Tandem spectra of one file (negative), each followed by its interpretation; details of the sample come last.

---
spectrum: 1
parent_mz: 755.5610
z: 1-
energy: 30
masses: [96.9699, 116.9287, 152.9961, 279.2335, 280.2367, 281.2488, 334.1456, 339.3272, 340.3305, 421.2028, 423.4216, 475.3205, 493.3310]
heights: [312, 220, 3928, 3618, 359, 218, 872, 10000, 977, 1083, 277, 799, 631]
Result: PA 18:2_22:0, C43H81O8P, [M-H]-; phosphatidic acid by its class-specific fragments. It comes off at 406 s.
Annotated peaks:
- 493.3310 C25H50O7P-
- 475.3205 C25H48O6P-
- 339.3272 C22H43O2-
- 279.2335 C18H31O2-
- 152.9961 C3H6O5P-

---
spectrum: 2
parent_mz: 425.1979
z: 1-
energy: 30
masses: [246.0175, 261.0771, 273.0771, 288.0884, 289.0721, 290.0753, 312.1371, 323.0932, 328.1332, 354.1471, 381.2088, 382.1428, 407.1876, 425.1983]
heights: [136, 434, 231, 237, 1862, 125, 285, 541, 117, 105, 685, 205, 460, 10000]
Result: Ion formula C25H29O6-; adduct and structure open. It comes off at 407 s.
Annotated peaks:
- 425.1983 C25H29O6- precursor
- 407.1876 C25H27O5- (loss of H2O)
- 382.1428 C22H22O6-•
- 381.2088 C24H29O4- (loss of CO2)
- 323.0932 C19H15O5- (loss of C6H14O)
- 312.1371 C19H20O4-•
- 289.0721 C15H13O6- (loss of C10H16)
- 273.0771 C15H13O5- (loss of C10H16O)
- 261.0771 C14H13O5- (loss of C11H16O)

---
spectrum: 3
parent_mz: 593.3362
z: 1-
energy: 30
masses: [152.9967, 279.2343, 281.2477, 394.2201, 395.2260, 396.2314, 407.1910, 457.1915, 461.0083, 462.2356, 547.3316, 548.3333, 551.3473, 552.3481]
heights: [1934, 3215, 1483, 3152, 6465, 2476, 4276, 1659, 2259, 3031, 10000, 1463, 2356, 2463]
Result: Ion formula C33H45N4O6-; adduct and structure open. Class: Carboxylic acids and derivatives. Another ion of the same compound would help confirm this. It comes off at 408 s.
Annotated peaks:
- 547.3316 C32H43N4O4- (loss of CH2O2)
- 395.2260 C28H29NO-•
- 279.2343 C18H31O2-

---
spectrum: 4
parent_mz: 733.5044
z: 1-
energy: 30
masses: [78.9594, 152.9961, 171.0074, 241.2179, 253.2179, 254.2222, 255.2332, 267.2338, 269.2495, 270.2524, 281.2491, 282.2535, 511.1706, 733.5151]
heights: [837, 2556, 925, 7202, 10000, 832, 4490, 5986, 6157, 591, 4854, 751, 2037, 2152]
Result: Level 3: PG 33:1 | C39H75O10P | [M-H]-. It comes off at 408 s.
Annotated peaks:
- 281.2491 C18H33O2-
- 269.2495 C17H33O2-
- 267.2338 C17H31O2-
- 255.2332 C16H31O2-
- 253.2179 C16H29O2-
- 241.2179 C15H29O2-
- 171.0074 C3H8O6P-
- 152.9961 C3H6O5P-
- 78.9594 O3P-

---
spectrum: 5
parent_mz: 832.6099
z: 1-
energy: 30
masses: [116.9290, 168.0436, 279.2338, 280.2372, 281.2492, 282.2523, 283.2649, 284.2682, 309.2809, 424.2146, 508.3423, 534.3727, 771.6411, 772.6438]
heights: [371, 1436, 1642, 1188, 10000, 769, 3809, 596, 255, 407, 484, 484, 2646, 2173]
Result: Lipid PC 36:1 (C44H86NO8P, [M+HCOO]-); chains and positions are not fixed. It comes off at 408 s.
Annotated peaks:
- 508.3423 C25H51NO7P-
- 283.2649 C18H35O2-
- 281.2492 C18H33O2-
- 279.2338 C18H31O2-
- 168.0436 C4H11NO4P-

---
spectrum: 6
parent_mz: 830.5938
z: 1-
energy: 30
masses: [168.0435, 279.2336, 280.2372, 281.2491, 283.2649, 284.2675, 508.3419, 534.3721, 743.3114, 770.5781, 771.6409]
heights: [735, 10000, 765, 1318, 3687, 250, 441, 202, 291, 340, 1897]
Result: C45H85NO10P-; most likely C44H84NO8P as [M+HCOO]-. No structure assigned. Class: Glycerophospholipids. It comes off at 408 s.
Annotated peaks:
- 508.3419 C25H51NO7P-
- 283.2649 C18H35O2-
- 281.2491 C18H33O2-
- 279.2336 C18H31O2-
- 168.0435 C4H11NO4P-

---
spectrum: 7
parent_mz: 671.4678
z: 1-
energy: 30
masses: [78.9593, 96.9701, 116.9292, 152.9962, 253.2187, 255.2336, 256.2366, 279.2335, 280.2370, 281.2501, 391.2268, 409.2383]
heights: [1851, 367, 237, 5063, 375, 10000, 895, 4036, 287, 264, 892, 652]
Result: phosphatidic acid; PA 16:0_18:2; C37H69O8P; [M-H]-. It comes off at 408 s.
Annotated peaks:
- 409.2383 C19H38O7P-
- 391.2268 C19H36O6P-
- 279.2335 C18H31O2-
- 255.2336 C16H31O2-
- 152.9962 C3H6O5P-
- 78.9593 O3P-

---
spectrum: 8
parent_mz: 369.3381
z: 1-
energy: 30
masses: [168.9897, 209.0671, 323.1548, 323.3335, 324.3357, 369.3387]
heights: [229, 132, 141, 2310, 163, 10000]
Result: Ion formula C23H45O3-; adduct and structure open. It comes off at 408 s.
Annotated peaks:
- 369.3387 C23H45O3- precursor
- 323.3335 C22H43O- (loss of CH2O2)

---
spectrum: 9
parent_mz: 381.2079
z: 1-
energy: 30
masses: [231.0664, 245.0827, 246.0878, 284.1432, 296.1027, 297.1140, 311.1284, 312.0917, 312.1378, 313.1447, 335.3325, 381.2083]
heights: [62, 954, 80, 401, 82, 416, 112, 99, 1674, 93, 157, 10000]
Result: Ion formula C24H29O4-; adduct and structure open. It comes off at 409 s.
Annotated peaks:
- 381.2083 C24H29O4- precursor
- 313.1447 C19H21O4- (loss of C5H8)
- 312.1378 C19H20O4-•
- 297.1140 C18H17O4- (loss of C6H12)
- 284.1432 C18H20O3-•
- 245.0827 C14H13O4- (loss of C10H16)

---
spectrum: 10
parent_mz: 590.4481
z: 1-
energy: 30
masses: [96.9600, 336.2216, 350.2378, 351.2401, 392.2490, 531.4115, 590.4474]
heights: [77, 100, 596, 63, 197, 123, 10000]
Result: C32H64NO6S-; most likely C32H65NO6S as [M-H]-. No structure assigned. Class: Fatty Acyls. It comes off at 409 s.
Annotated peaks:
- 590.4474 C32H64NO6S- precursor
- 531.4115 C30H59O5S- (loss of C2H5NO)
- 392.2490 C19H38NO5S- (loss of C13H26O)
- 350.2378 C17H36NO4S-
- 336.2216 C16H34NO4S-
- 96.9600 HO4S-

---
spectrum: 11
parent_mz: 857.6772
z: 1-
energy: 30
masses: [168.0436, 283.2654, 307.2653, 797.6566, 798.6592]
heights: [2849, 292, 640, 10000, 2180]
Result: [M+HCOO]- of SM 42:2;O2, C47H93N2O6P (rule-based lipid annotation). It comes off at 410 s.
Annotated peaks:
- 797.6566 C46H90N2O6P- (loss of C2H4O2)
- 307.2653 C20H35O2-
- 168.0436 C4H11NO4P-

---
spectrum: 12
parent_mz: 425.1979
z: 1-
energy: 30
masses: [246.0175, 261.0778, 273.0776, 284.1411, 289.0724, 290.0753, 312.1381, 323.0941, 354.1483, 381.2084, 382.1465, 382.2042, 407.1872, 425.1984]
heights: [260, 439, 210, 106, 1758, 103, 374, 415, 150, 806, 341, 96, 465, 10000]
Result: Ion formula C25H29O6-; adduct and structure open. It comes off at 412 s.
Annotated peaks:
- 425.1984 C25H29O6- precursor
- 407.1872 C25H27O5- (loss of H2O)
- 381.2084 C24H29O4- (loss of CO2)
- 323.0941 C19H15O5- (loss of C6H14O)
- 312.1381 C19H20O4-•
- 289.0724 C15H13O6- (loss of C10H16)
- 273.0776 C15H13O5- (loss of C10H16O)
- 261.0778 C14H13O5- (loss of C11H16O)

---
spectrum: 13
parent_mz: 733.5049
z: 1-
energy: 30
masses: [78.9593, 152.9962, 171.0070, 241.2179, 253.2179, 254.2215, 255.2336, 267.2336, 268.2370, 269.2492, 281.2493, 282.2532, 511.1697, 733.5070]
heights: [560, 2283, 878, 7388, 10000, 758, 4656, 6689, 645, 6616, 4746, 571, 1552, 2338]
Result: Fragments are those of a phosphatidylglycerol (or its isomer BMP). Mass fits PG 33:1, C39H75O10P, as [M-H]-. It comes off at 412 s.
Annotated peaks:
- 733.5070 C39H74O10P- precursor
- 281.2493 C18H33O2-
- 269.2492 C17H33O2-
- 267.2336 C17H31O2-
- 255.2336 C16H31O2-
- 253.2179 C16H29O2-
- 241.2179 C15H29O2-
- 171.0070 C3H8O6P-
- 152.9962 C3H6O5P-
- 78.9593 O3P-

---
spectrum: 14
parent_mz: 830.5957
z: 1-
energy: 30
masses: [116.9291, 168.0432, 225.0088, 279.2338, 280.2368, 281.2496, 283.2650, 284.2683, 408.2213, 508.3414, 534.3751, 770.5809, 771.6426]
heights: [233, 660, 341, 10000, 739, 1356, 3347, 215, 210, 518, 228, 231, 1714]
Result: C45H85NO10P-; most likely C44H84NO8P as [M+HCOO]-. No structure assigned. It comes off at 412 s.
Annotated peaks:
- 508.3414 C25H51NO7P-
- 283.2650 C18H35O2-
- 281.2496 C18H33O2-
- 279.2338 C18H31O2-
- 168.0432 C4H11NO4P-

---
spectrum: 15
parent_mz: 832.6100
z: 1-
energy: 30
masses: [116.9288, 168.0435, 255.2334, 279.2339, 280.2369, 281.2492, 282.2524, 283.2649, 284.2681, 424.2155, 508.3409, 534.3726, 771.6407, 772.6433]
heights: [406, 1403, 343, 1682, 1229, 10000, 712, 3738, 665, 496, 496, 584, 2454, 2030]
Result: Lipid PC 36:1 (C44H86NO8P, [M+HCOO]-); chains and positions are not fixed. It comes off at 412 s.
Annotated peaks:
- 508.3409 C25H51NO7P-
- 283.2649 C18H35O2-
- 281.2492 C18H33O2-
- 279.2339 C18H31O2-
- 168.0435 C4H11NO4P-

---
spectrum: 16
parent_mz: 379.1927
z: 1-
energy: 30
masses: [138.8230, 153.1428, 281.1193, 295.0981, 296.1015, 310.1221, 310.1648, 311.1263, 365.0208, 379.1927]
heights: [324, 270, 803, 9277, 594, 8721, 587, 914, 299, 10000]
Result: C24H27O4-; most likely C24H28O4 as [M-H]-. No structure assigned. It comes off at 413 s.
Candidates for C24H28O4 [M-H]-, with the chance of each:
- CC(C)=CCC1(CC=C(C)C)C(O)=C(C)C(=O)C(C(=O)c2ccccc2)=C1O (0.10)
- CC(C)=CCC12CC(C)C(C)(C)C(C(=O)C(=C(O)c3ccccc3)C1=O)C2=O (0.08)
- Ponfolin, C=CC(C)(C)Oc1c2c(c(C(C)(C)C=C)c3oc(=O)ccc13)OC(C)(C)C=C2 (0.06)
- COC1=C2C(=O)CCC(CC=C(C)C)(CC=C(C)COc3ccccc31)C2=O (0.05)
- none of these (0.71)
Annotated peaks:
- 379.1927 C24H27O4- precursor
- 310.1221 C19H18O4-•
- 295.0981 C18H15O4- (loss of C6H12)
- 281.1193 C18H17O3- (loss of C6H10O)

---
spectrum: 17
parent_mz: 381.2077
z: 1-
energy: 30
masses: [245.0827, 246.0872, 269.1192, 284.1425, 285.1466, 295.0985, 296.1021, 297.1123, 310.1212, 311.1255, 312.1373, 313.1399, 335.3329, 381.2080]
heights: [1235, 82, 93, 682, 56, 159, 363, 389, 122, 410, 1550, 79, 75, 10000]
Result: Ion formula C24H29O4-; adduct and structure open. It comes off at 413 s.
Annotated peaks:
- 381.2080 C24H29O4- precursor
- 312.1373 C19H20O4-•
- 295.0985 C18H15O4- (loss of C6H14)
- 284.1425 C18H20O3-•
- 269.1192 C17H17O3- (loss of C7H12O)
- 245.0827 C14H13O4- (loss of C10H16)

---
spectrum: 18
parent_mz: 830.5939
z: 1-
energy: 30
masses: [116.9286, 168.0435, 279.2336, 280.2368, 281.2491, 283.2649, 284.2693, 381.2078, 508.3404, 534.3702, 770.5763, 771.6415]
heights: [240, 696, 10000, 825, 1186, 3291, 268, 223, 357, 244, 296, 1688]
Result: C45H85NO10P-; most likely C44H84NO8P as [M+HCOO]-. No structure assigned. Class: Glycerophospholipids. It comes off at 414 s.
Annotated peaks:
- 283.2649 C18H35O2-
- 281.2491 C18H33O2-
- 279.2336 C18H31O2-
- 168.0435 C4H11NO4P-

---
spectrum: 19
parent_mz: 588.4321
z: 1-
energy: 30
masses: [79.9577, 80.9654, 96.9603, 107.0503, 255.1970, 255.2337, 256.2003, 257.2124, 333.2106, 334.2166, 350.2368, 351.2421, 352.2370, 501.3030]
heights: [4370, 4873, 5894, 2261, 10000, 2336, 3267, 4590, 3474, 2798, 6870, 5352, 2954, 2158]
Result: C32H62NO6S-; most likely C32H63NO6S as [M-H]-. No structure assigned. Class: Fatty Acyls. It comes off at 414 s.
Candidates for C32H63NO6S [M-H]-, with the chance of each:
- CC(C)CCCCCCCCCCCC(O)C(CS(=O)(=O)O)NC(=O)C(=O)CCCCCCCCCCC(C)C (0.51)
- CCCCCC=CCCCCCCC(O)C(=O)NC(CS(=O)(=O)O)C(O)CCCCCCCCCCCCCC (0.20)
- none of these (0.29)
Annotated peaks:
- 350.2368 C17H36NO4S-
- 333.2106 C17H33O4S-
- 257.2124 C15H29O3-
- 255.2337 C16H31O2-
- 255.1970 C15H27O3-
- 107.0503 C7H7O-
- 96.9603 HO4S-
- 80.9654 HO3S-

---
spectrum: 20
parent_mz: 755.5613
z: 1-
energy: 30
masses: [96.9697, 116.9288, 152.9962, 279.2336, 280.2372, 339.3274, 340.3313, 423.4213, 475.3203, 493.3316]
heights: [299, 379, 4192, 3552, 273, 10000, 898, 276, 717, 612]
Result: phosphatidic acid; PA 18:2_22:0; C43H81O8P; [M-H]-. It comes off at 415 s.
Annotated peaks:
- 493.3316 C25H50O7P-
- 475.3203 C25H48O6P-
- 339.3274 C22H43O2-
- 279.2336 C18H31O2-
- 152.9962 C3H6O5P-

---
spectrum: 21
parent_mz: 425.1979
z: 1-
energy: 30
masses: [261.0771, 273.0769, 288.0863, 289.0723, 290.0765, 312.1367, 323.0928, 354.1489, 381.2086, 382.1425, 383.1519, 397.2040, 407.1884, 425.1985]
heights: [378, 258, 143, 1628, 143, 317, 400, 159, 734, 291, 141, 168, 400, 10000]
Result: Ion formula C25H29O6-; adduct and structure open. It comes off at 416 s.
Annotated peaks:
- 425.1985 C25H29O6- precursor
- 407.1884 C25H27O5- (loss of H2O)
- 397.2040 C24H29O5- (loss of CO)
- 383.1519 C22H23O6- (loss of C3H6)
- 382.1425 C22H22O6-•
- 381.2086 C24H29O4- (loss of CO2)
- 323.0928 C19H15O5- (loss of C6H14O)
- 312.1367 C19H20O4-•
- 289.0723 C15H13O6- (loss of C10H16)
- 273.0769 C15H13O5- (loss of C10H16O)
- 261.0771 C14H13O5- (loss of C11H16O)

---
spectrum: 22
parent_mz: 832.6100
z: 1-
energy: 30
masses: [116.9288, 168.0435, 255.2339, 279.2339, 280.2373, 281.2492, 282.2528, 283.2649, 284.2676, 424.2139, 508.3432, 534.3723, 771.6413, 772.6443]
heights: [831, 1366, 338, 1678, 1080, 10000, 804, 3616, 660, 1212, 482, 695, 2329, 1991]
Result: Lipid PC 36:1 (C44H86NO8P, [M+HCOO]-); chains and positions are not fixed. It comes off at 417 s.
Annotated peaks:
- 508.3432 C25H51NO7P-
- 283.2649 C18H35O2-
- 281.2492 C18H33O2-
- 279.2339 C18H31O2-
- 168.0435 C4H11NO4P-

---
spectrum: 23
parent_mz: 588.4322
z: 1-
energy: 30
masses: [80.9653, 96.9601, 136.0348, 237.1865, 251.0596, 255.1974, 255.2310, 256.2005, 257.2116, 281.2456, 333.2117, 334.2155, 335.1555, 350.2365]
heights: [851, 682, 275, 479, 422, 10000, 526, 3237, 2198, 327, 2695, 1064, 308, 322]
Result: C32H62NO6S-; most likely C32H63NO6S as [M-H]-. No structure assigned. Class: Fatty Acyls. It comes off at 417 s.
Candidates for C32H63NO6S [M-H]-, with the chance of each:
- CC(C)CCCCCCCCCCCC(O)C(CS(=O)(=O)O)NC(=O)C(=O)CCCCCCCCCCC(C)C (0.51)
- CCCCCC=CCCCCCCC(O)C(=O)NC(CS(=O)(=O)O)C(O)CCCCCCCCCCCCCC (0.20)
- none of these (0.29)
Annotated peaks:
- 333.2117 C17H33O4S-
- 255.1974 C15H27O3-
- 251.0596 C9H15O6S-
- 237.1865 C15H25O2-
- 96.9601 HO4S-
- 80.9653 HO3S-

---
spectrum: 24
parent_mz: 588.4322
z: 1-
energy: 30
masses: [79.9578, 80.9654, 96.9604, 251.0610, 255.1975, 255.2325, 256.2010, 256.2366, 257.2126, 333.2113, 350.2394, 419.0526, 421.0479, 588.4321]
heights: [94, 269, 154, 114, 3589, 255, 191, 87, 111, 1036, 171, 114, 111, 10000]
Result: C32H62NO6S-; most likely C32H63NO6S as [M-H]-. No structure assigned. Class: Fatty Acyls. It comes off at 417 s.
Candidates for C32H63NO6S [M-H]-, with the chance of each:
- CC(C)CCCCCCCCCCCC(O)C(CS(=O)(=O)O)NC(=O)C(=O)CCCCCCCCCCC(C)C (0.51)
- CCCCCC=CCCCCCCC(O)C(=O)NC(CS(=O)(=O)O)C(O)CCCCCCCCCCCCCC (0.20)
- none of these (0.29)
Annotated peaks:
- 588.4321 C32H62NO6S- precursor
- 333.2113 C17H33O4S-
- 255.1975 C15H27O3-
- 96.9604 HO4S-
- 80.9654 HO3S-

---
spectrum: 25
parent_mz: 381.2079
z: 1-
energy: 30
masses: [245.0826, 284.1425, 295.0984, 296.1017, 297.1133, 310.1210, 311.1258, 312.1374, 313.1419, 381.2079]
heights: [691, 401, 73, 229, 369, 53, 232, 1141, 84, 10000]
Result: Ion formula C24H29O4-; adduct and structure open. It comes off at 418 s.
Annotated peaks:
- 381.2079 C24H29O4- precursor
- 312.1374 C19H20O4-•
- 297.1133 C18H17O4- (loss of C6H12)
- 295.0984 C18H15O4- (loss of C6H14)
- 284.1425 C18H20O3-•
- 245.0826 C14H13O4- (loss of C10H16)

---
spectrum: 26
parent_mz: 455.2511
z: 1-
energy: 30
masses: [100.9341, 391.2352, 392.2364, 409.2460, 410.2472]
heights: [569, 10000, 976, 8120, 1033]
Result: Level 4: C20H39O11-. It comes off at 418 s.
Annotated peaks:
- 409.2460 C19H37O9- (loss of CH2O2)
- 391.2352 C19H35O8- (loss of CH2O2 + H2O)

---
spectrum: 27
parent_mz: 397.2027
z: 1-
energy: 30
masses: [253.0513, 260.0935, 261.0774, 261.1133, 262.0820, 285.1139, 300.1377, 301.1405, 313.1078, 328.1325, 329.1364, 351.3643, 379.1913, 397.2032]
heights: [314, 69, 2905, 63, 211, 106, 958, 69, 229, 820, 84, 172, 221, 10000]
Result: Ion formula C24H29O5-; adduct and structure open. It comes off at 418 s.
Annotated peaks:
- 397.2032 C24H29O5- precursor
- 379.1913 C24H27O4- (loss of H2O)
- 328.1325 C19H20O5-•
- 300.1377 C18H20O4-•
- 261.0774 C14H13O5- (loss of C10H16)
- 253.0513 C15H9O4- (loss of C9H20O)

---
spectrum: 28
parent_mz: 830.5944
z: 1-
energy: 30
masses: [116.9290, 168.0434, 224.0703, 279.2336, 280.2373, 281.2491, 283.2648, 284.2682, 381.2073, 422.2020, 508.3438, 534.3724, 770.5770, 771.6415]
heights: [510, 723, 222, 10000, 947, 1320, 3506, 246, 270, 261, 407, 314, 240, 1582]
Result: Ion formula C45H85NO10P-; adduct and structure open. Class: Glycerophospholipids. It comes off at 418 s.
Annotated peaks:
- 508.3438 C25H51NO7P-
- 283.2648 C18H35O2-
- 281.2491 C18H33O2-
- 279.2336 C18H31O2-
- 168.0434 C4H11NO4P-

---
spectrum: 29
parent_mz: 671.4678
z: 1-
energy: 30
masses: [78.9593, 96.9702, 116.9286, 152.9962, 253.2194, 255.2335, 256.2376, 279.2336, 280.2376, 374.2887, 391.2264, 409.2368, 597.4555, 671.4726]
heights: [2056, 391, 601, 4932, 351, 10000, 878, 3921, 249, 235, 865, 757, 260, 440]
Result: [M-H]- of PA 16:0_18:2, C37H69O8P (rule-based lipid annotation). It comes off at 419 s.
Annotated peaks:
- 671.4726 C37H68O8P- precursor
- 409.2368 C19H38O7P-
- 391.2264 C19H36O6P-
- 279.2336 C18H31O2-
- 255.2335 C16H31O2-
- 152.9962 C3H6O5P-
- 78.9593 O3P-

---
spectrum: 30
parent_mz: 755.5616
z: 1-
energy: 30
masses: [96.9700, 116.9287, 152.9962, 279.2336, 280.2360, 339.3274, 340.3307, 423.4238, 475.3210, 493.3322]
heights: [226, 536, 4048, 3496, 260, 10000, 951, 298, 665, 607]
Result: Level 3: PA 18:2_22:0 | C43H81O8P | [M-H]-. It comes off at 419 s.
Annotated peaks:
- 493.3322 C25H50O7P-
- 475.3210 C25H48O6P-
- 339.3274 C22H43O2-
- 279.2336 C18H31O2-
- 152.9962 C3H6O5P-

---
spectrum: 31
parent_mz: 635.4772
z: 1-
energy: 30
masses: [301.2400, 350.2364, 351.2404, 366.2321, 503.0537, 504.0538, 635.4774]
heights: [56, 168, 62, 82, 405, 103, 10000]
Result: Unassigned. It comes off at 419 s.

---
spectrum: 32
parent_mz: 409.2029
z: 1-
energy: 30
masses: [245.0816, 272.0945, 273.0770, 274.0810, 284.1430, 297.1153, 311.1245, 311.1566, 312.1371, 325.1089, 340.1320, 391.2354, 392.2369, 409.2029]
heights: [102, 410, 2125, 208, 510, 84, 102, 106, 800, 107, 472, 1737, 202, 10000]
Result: C25H29O5-; most likely C25H30O5 as [M-H]-. No structure assigned. It comes off at 420 s.
Candidates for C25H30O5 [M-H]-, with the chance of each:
- CC(C)=CCC1C(C)=CCC2(C)C(=O)c3c(c(C=O)c(O)c(O)c3C(C)C)C(=O)C12 (0.14)
- Heliocide H4, CC(C)=CCC1C(C)=CCC2C(=O)c3c(C=O)c(O)c(O)c(C(C)C)c3C(=O)C21C (0.09)
- CC(C)=CCCC1=CCC2(C)C(=O)c3c(c(C=O)c(O)c(O)c3C(C)C)C(=O)C2C1 (0.09)
- CC(C)=CCCC1=CCC2C(=O)c3c(C=O)c(O)c(O)c(C(C)C)c3C(=O)C2(C)C1 (0.09)
- none of these (0.59)
Annotated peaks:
- 409.2029 C25H29O5- precursor
- 340.1320 C20H20O5-•
- 325.1089 C19H17O5- (loss of C6H12)
- 312.1371 C19H20O4-•
- 284.1430 C18H20O3-•
- 273.0770 C15H13O5- (loss of C10H16)

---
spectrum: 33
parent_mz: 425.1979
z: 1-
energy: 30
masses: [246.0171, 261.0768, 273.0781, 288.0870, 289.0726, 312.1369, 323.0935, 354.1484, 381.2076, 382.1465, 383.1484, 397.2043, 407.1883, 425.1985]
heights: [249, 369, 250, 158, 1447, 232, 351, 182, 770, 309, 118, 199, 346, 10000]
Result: Ion formula C25H29O6-; adduct and structure open. It comes off at 420 s.
Annotated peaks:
- 425.1985 C25H29O6- precursor
- 407.1883 C25H27O5- (loss of H2O)
- 397.2043 C24H29O5- (loss of CO)
- 381.2076 C24H29O4- (loss of CO2)
- 354.1484 C21H22O5-•
- 323.0935 C19H15O5- (loss of C6H14O)
- 312.1369 C19H20O4-•
- 289.0726 C15H13O6- (loss of C10H16)
- 273.0781 C15H13O5- (loss of C10H16O)
- 261.0768 C14H13O5- (loss of C11H16O)

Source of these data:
Mass spectrometer: Thermo Orbitrap Exploris 120
This injection: material: sterilized milk culture; strain: isolate CR2; group: thermophile; treatment: thermophilic isolate inoculated, 55 C for 48 hours; method: negative ion mode; chromatography: Reversed phase; ACQUITY UPLC HSS T3 (150 x 2.1mm,1.8um)
Title: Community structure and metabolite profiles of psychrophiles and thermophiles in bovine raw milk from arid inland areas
